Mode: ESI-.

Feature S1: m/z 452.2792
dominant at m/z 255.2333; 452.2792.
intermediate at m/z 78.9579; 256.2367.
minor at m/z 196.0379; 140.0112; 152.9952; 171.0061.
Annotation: [M-H]- of LPE 16:0, C21H44NO7P (rule-based lipid annotation). Energy setting: 27.5.
Assigned peaks: 140.0112 C2H7NO4P- | 196.0379 C5H11NO5P- | 255.2333 C16H31O2- | 452.2792 C21H43NO7P- (precursor)

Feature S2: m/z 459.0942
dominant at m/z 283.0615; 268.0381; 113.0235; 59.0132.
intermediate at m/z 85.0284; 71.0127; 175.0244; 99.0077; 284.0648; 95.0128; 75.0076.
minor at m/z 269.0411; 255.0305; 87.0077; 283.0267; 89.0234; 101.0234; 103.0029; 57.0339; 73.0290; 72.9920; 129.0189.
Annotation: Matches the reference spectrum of Oroxyloside. Formula C22H20O11, ion [M-H]-, structure COc1c(OC2OC(C(=O)O)C(O)C(O)C2O)cc2oc(-c3ccccc3)cc(=O)c2c1O. The spectrum does not separate it from Velutin-3-O beta-D-glucuronide (COc1cc(O)c2c(=O)cc(-c3ccc(OC4OC(C(=O)O)C(O)C(O)C4O)cc3)oc2c1). Class: Phenylpropanoids and polyketides / Flavonoids. Energy setting: 27.5.
Assigned peaks: 57.0339 C3H5O- | 59.0132 C2H3O2- | 73.0290 C3H5O2- | 129.0189 C5H5O4- | 175.0244 C6H7O6- | 268.0381 C15H8O5-• | 283.0615 C16H11O5-

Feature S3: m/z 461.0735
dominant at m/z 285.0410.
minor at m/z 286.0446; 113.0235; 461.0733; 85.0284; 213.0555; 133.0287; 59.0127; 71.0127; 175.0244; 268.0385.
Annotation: Luteolin 7-glucuronide, O=C(O)C1OC(Oc2cc(O)c3c(=O)cc(-c4ccc(O)c(O)c4)oc3c2)C(O)C(O)C1O or a close isomer (C21H18O12, [M-H]-). Class: Flavonoids. Energy setting: 27.5.
Assigned peaks: 285.0410 C15H9O6- | 461.0733 C21H17O12- (precursor)
Ranked candidates for C21H18O12 [M-H]-: 0.33 Luteolin 7-glucuronide, O=C(O)C1OC(Oc2cc(O)c3c(=O)cc(-c4ccc(O)c(O)c4)oc3c2)C(O)C(O)C1O | 0.07 Luteolin 3'-o-glucuronide, O=C(O)C1OC(Oc2cc(-c3cc(=O)c4c(O)cc(O)cc4o3)ccc2O)C(O)C(O)C1O | 0.03 luteolin 5-O-glucuronide, O=C(O)C1OC(Oc2cc(O)cc3oc(-c4ccc(O)c(O)c4)cc(=O)c23)C(O)C(O)C1O | 0.57 none of these

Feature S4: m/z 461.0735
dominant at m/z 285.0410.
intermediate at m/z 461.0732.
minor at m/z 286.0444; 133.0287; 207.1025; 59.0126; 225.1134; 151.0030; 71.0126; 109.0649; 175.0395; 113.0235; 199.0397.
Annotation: C21H18O12, seen as [M-H]-. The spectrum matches Luteolin 7-glucuronide, O=C(O)C1OC(Oc2cc(O)c3c(=O)cc(-c4ccc(O)c(O)c4)oc3c2)C(O)C(O)C1O (MSI level 2). Could also be Luteolin 3'-o-glucuronide (O=C(O)C1OC(Oc2cc(-c3cc(=O)c4c(O)cc(O)cc4o3)ccc2O)C(O)C(O)C1O). Class: Flavonoids. Energy setting: 27.5.
Assigned peaks: 175.0395 C10H7O3- | 199.0397 C12H7O3- | 285.0410 C15H9O6- | 461.0732 C21H17O12- (precursor)

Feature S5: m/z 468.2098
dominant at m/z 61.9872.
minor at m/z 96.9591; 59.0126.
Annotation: No annotation. Energy setting: 27.5.

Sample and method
Study organism: Causonis japonica
Acquired on: Q Exactive
Study: Reference metabolome of Causonis japonica, several tissues, redundant spectra removed
